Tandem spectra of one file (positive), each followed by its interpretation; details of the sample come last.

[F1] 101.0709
59.0606(25) = C2H7N2+ (loss of C2H2O); 59.9304(3); 60.0446(100) = C2H6NO+ (loss of C2H3N); 84.0808(5);
92.0775(4); 101.0709(3) = C4H9N2O+ (precursor)
Identity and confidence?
Composition C4H9N2O+; not identified further. RT 927 s.

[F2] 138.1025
56.0497(18) = C3H6N+ (loss of C4H6N2); 58.0653(5) = C3H8N+ (loss of C4H4N2); 68.0495(3) = C4H6N+ (loss of C3H6N2); 70.0652(5) = C4H8N+ (loss of C3H4N2);
80.0497(3) = C5H6N+ (loss of C2H6N2); 83.0601(7) = C4H7N2+ (loss of C3H5N); 94.0652(4) = C6H8N+ (loss of CH4N2); 95.0602(10) = C5H7N2+ (loss of C2H5N);
97.0398(4); 97.0760(21) = C5H9N2+ (loss of C2H3N); 111.0915(5) = C6H11N2+ (loss of HCN); 121.0757(17) = C7H9N2+ (loss of NH3);
124.9366(3); 138.1025(100) = C7H12N3+ (precursor)
What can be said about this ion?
Composition C7H12N3+; not identified further. RT 946 s.

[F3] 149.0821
67.0293(9) = C3H3N2+ (loss of C4H6N2); 82.0352(5); 108.0555(9) = C5H6N3+ (loss of C2H3N); 121.0287(9);
122.0714(27) = C6H8N3+ (loss of HCN); 135.1212(6); 140.0820(11); 149.0820(100) = C7H9N4+ (precursor)
What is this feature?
Composition C7H9N4+; not identified further. RT 922 s.

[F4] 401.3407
83.0855(9) = C6H11+; 95.0856(13) = C7H11+; 107.0858(9) = C8H11+; 109.1009(9) = C8H13+;
115.0754(9) = C6H11O2+; 133.1013(10) = C10H13+; 173.1324(11) = C13H17+; 207.1389(8) = C13H19O2+;
221.1524(10); 235.1689(13) = C15H23O2+; 247.1700(25) = C16H23O2+; 287.2742(12) = C21H35+;
289.2153(12) = C19H29O2+; 401.3414(100) = C27H45O2+ (precursor)
Best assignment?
Composition C27H45O2+; not identified further. RT 943 s.

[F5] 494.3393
54.9263(6); 71.0855(5) = C5H11+; 254.1292(5); 287.2729(4) = C21H35+;
308.1786(5); 322.1916(7); 341.2675(21); 369.3138(4) = C26H41O+;
382.2695(4); 398.3421(27) = C27H44NO+ (loss of CH5O3P); 434.3190(42); 452.3284(35) = C26H47NO3P+ (loss of C2H2O);
476.3297(5) = C28H47NO3P+ (loss of H2O); 494.3390(100) = C28H49NO4P+ (precursor)
What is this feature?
Best formula C28H48NO4P as [M+H]+; not identified further. RT 905 s.

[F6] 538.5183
104.1070(15); 184.0729(18); 252.2675(12); 264.2683(100) = C18H34N+;
282.2800(16) = C18H36NO+; 385.2920(17); 497.2744(4); 520.5076(6) = C34H66NO2+ (loss of H2O)
What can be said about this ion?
Cer 18:1;O2/16:0, C34H67NO3, [M+H]+; ceramide by its class-specific fragments. Double-bond positions are not determined. RT 927 s.

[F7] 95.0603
53.9978(23); 54.0341(26) = C3H4N+ (loss of C2H3N); 67.0543(13); 68.0495(25) = C4H6N+ (loss of HCN);
95.0603(100) = C5H7N2+ (precursor)
What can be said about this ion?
Composition C5H7N2+; not identified further. RT 923 s.

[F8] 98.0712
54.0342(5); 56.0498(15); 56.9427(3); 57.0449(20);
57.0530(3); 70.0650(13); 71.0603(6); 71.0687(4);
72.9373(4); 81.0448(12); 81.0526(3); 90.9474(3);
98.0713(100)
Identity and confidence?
Not annotated. RT 918 s.

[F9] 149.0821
87.0361(7); 108.0553(15) = C5H6N3+ (loss of C2H3N); 108.0681(8) = C6H8N2+•; 121.0283(22);
122.0711(28) = C6H8N3+ (loss of HCN); 149.0822(100) = C7H9N4+ (precursor)
What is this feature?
Composition C7H9N4+; not identified further. RT 914 s.

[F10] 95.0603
53.9977(14); 54.0342(23) = C3H4N+ (loss of C2H3N); 55.0546(2) = C4H7+ (loss of CN2); 67.0292(3) = C3H3N2+ (loss of C2H4);
67.0543(7); 68.0496(29) = C4H6N+ (loss of HCN); 78.0339(4) = C5H4N+ (loss of NH3); 95.0603(100) = C5H7N2+ (precursor)
Best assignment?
Composition C5H7N2+; not identified further. RT 915 s.

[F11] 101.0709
58.0655(3); 59.0606(22) = C2H7N2+ (loss of C2H2O); 59.9306(6); 60.0446(100) = C2H6NO+ (loss of C2H3N);
92.0791(6); 101.0712(3) = C4H9N2O+ (precursor)
Which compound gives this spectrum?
Composition C4H9N2O+; not identified further. RT 943 s.

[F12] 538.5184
104.1070(9); 184.0732(8); 252.2683(10) = C17H34N+; 264.2682(100) = C18H34N+;
282.2788(12) = C18H36NO+; 385.2917(10); 497.2753(4); 520.5092(8) = C34H66NO2+ (loss of H2O)
What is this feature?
ceramide; Cer 18:1;O2/16:0; C34H67NO3; [M+H]+. RT 935 s.

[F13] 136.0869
54.0341(3) = C3H4N+ (loss of C4H6N2); 68.0497(13) = C4H6N+ (loss of C3H4N2); 79.9371(3); 91.0544(4);
95.0603(27) = C5H7N2+ (loss of C2H3N); 96.0680(10); 109.0107(5); 109.0762(19) = C6H9N2+ (loss of HCN);
119.0604(4) = C7H7N2+ (loss of NH3); 136.0869(100) = C7H10N3+ (precursor)
Best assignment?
Composition C7H10N3+; not identified further. RT 909 s.

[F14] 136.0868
58.0189(3); 68.0496(14) = C4H6N+ (loss of C3H4N2); 68.8842(3); 83.0602(3) = C4H7N2+ (loss of C3H3N);
91.0541(6); 94.8990(4); 95.0604(14) = C5H7N2+ (loss of C2H3N); 96.0682(11);
109.0108(5); 109.0763(23) = C6H9N2+ (loss of HCN); 119.0603(8) = C7H7N2+ (loss of NH3); 136.0869(100) = C7H10N3+ (precursor)
Annotation?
Composition C7H10N3+; not identified further. RT 923 s.

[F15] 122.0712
54.0343(6) = C3H4N+ (loss of C3H4N2); 68.0496(3) = C4H6N+ (loss of C2H2N2); 81.0448(13) = C4H5N2+ (loss of C2H3N); 82.0524(7);
95.0603(15) = C5H7N2+ (loss of HCN); 105.0449(4) = C6H5N2+ (loss of NH3); 107.0734(1); 122.0713(100) = C6H8N3+ (precursor)
What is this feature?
Composition C6H8N3+; not identified further. RT 937 s.

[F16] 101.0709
56.0498(5) = C3H6N+ (loss of CH3NO); 58.0654(5) = C3H8N+ (loss of HNCO); 59.0606(48) = C2H7N2+ (loss of C2H2O); 59.9305(4);
60.0447(100) = C2H6NO+ (loss of C2H3N); 84.0807(5); 101.0709(9) = C4H9N2O+ (precursor)
Best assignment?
Composition C4H9N2O+; not identified further. RT 936 s.

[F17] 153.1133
59.0606(7) = C2H7N2+ (loss of C5H6N2); 68.0497(9) = C4H6N+ (loss of C3H7N3); 70.0652(12) = C4H8N+ (loss of C3H5N3); 85.0761(8) = C4H9N2+ (loss of C3H4N2);
89.0018(27); 98.0072(30); 101.0114(8); 109.0763(7) = C6H9N2+ (loss of CH4N2);
110.0716(11) = C5H8N3+ (loss of C2H5N); 111.0917(13) = C6H11N2+ (loss of CH2N2); 112.0869(49) = C5H10N3+ (loss of C2H3N); 118.0548(7);
136.0871(22) = C7H10N3+ (loss of NH3); 153.1130(100) = C7H13N4+ (precursor)
What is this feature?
Composition C7H13N4+; not identified further. RT 946 s.

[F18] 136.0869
54.0342(5) = C3H4N+ (loss of C4H6N2); 68.0495(14) = C4H6N+ (loss of C3H4N2); 91.0540(4); 95.0604(27) = C5H7N2+ (loss of C2H3N);
96.0684(16); 105.0034(3); 109.0761(29) = C6H9N2+ (loss of HCN); 119.0603(11) = C7H7N2+ (loss of NH3);
136.0870(100) = C7H10N3+ (precursor)
Which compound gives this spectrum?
Composition C7H10N3+; not identified further. RT 930 s.

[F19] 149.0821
67.0293(5) = C3H3N2+ (loss of C4H6N2); 81.0448(6) = C4H5N2+ (loss of C3H4N2); 104.0313(4); 106.0403(4) = C5H4N3+ (loss of C2H5N);
107.0602(8) = C6H7N2+ (loss of CH2N2); 108.0557(10) = C5H6N3+ (loss of C2H3N); 108.0681(15) = C6H8N2+•; 108.0809(5);
121.0282(14); 122.0714(28) = C6H8N3+ (loss of HCN); 140.0820(10); 149.0821(100) = C7H9N4+ (precursor)
What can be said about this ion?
Composition C7H9N4+; not identified further. RT 906 s.

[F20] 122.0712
53.0389(1) = C4H5+ (loss of C2H3N3); 54.0342(6) = C3H4N+ (loss of C3H4N2); 68.0495(4) = C4H6N+ (loss of C2H2N2); 79.0543(3);
81.0446(14) = C4H5N2+ (loss of C2H3N); 82.0525(7); 94.0651(2); 95.0602(13) = C5H7N2+ (loss of HCN);
105.0334(3); 105.0447(4) = C6H5N2+ (loss of NH3); 114.8704(1); 122.0713(100) = C6H8N3+ (precursor)
Best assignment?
Composition C6H8N3+; not identified further. RT 906 s.

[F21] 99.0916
55.0544(4) = C4H7+ (loss of CH4N2); 56.0498(62) = C3H6N+ (loss of C2H5N); 57.0451(7) = C2H5N2+ (loss of C3H6); 57.9350(31);
58.0290(20); 58.0654(46) = C3H8N+ (loss of C2H3N); 67.0419(5); 71.0605(12) = C3H7N2+ (loss of C2H4);
82.0651(100) = C5H8N+ (loss of NH3); 88.0043(22); 97.0095(20); 99.0917(87) = C5H11N2+ (precursor)
Identity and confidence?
Composition C5H11N2+; not identified further. RT 908 s.

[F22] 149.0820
67.0292(11) = C3H3N2+ (loss of C4H6N2); 84.8833(6); 92.0783(12); 108.0556(19) = C5H6N3+ (loss of C2H3N);
108.0683(16) = C6H8N2+•; 117.0356(7); 121.0283(12); 122.0711(33) = C6H8N3+ (loss of HCN);
149.0822(100) = C7H9N4+ (precursor)
Which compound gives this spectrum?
Composition C7H9N4+; not identified further. RT 929 s.

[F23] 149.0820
67.0292(10) = C3H3N2+ (loss of C4H6N2); 81.0447(5) = C4H5N2+ (loss of C3H4N2); 107.0604(7) = C6H7N2+ (loss of CH2N2); 108.0553(10) = C5H6N3+ (loss of C2H3N);
108.0682(5) = C6H8N2+•; 121.0286(10); 122.0710(26) = C6H8N3+ (loss of HCN); 140.0817(4);
149.0821(100) = C7H9N4+ (precursor)
Which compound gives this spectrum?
Composition C7H9N4+; not identified further. RT 938 s.

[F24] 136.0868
54.0341(4) = C3H4N+ (loss of C4H6N2); 68.0496(12) = C4H6N+ (loss of C3H4N2); 74.0156(2); 82.0655(3) = C5H8N+ (loss of C2H2N2);
83.0603(3) = C4H7N2+ (loss of C3H3N); 91.0542(4); 93.0447(3) = C5H5N2+ (loss of C2H5N); 95.0603(23) = C5H7N2+ (loss of C2H3N);
96.0682(11); 108.0559(4) = C5H6N3+ (loss of C2H4); 109.0759(21) = C6H9N2+ (loss of HCN); 109.9661(2);
119.0607(6) = C7H7N2+ (loss of NH3); 136.0868(100) = C7H10N3+ (precursor)
Annotation?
Composition C7H10N3+; not identified further. RT 917 s.

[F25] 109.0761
67.0543(11) = C5H7+ (loss of CH2N2); 68.0496(9) = C4H6N+ (loss of C2H3N); 86.0064(8); 109.0761(100) = C6H9N2+ (precursor)
What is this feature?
Composition C6H9N2+; not identified further. RT 940 s.

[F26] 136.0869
54.0342(9) = C3H4N+ (loss of C4H6N2); 68.0496(9) = C4H6N+ (loss of C3H4N2); 73.0995(4); 84.0124(4);
91.0540(6); 95.0605(24) = C5H7N2+ (loss of C2H3N); 96.0681(11); 109.0761(16) = C6H9N2+ (loss of HCN);
110.8550(4); 119.0605(5) = C7H7N2+ (loss of NH3); 129.9790(3); 136.0868(100) = C7H10N3+ (precursor)
Identity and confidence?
Composition C7H10N3+; not identified further. RT 938 s.

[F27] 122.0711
54.0341(7) = C3H4N+ (loss of C3H4N2); 68.0497(3) = C4H6N+ (loss of C2H2N2); 73.0364(2); 81.0448(14) = C4H5N2+ (loss of C2H3N);
82.0524(8); 95.0603(14) = C5H7N2+ (loss of HCN); 105.0446(4) = C6H5N2+ (loss of NH3); 122.0713(100) = C6H8N3+ (precursor)
Annotation?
Composition C6H8N3+; not identified further. RT 945 s.

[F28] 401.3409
81.0699(8) = C6H9+; 83.0855(8) = C6H11+; 95.0856(10) = C7H11+; 97.1014(8) = C7H13+;
109.1013(12) = C8H13+; 123.1164(9) = C9H15+; 147.1167(10) = C11H15+; 219.2103(8) = C16H27+;
235.1695(10) = C15H23O2+; 247.1685(16) = C16H23O2+; 287.2727(9) = C21H35+; 365.3191(11) = C27H41+ (loss of 2 H2O);
383.3308(18) = C27H43O+ (loss of H2O); 401.3402(100) = C27H45O2+ (precursor)
What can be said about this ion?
Precursor ion composition C27H45O2+; no structure assigned. RT 913 s.

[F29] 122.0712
54.0341(7) = C3H4N+ (loss of C3H4N2); 68.0499(2) = C4H6N+ (loss of C2H2N2); 81.0447(13) = C4H5N2+ (loss of C2H3N); 82.0525(10);
94.0657(2); 95.0603(14) = C5H7N2+ (loss of HCN); 105.0448(6) = C6H5N2+ (loss of NH3); 122.0713(100) = C6H8N3+ (precursor)
Identity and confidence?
Composition C6H8N3+; not identified further. RT 929 s.

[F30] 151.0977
68.0496(7) = C4H6N+ (loss of C3H5N3); 69.0448(7) = C3H5N2+ (loss of C4H6N2); 81.0450(4) = C4H5N2+ (loss of C3H6N2); 83.0603(7) = C4H7N2+ (loss of C3H4N2);
84.0557(4) = C3H6N3+ (loss of C4H5N); 95.0601(4) = C5H7N2+ (loss of C2H4N2); 109.0761(5) = C6H9N2+ (loss of CH2N2); 110.0714(30) = C5H8N3+ (loss of C2H3N);
111.0791(44); 124.0869(13) = C6H10N3+ (loss of HCN); 134.0711(6) = C7H8N3+ (loss of NH3); 151.0975(100) = C7H11N4+ (precursor)
Identity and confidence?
Composition C7H11N4+; not identified further. RT 917 s.

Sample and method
Source: Homo sapiens
Preparation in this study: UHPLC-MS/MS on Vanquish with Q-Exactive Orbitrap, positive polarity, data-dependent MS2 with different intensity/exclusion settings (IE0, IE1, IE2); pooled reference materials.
Material: serum (reference material SRM 909c)
Method: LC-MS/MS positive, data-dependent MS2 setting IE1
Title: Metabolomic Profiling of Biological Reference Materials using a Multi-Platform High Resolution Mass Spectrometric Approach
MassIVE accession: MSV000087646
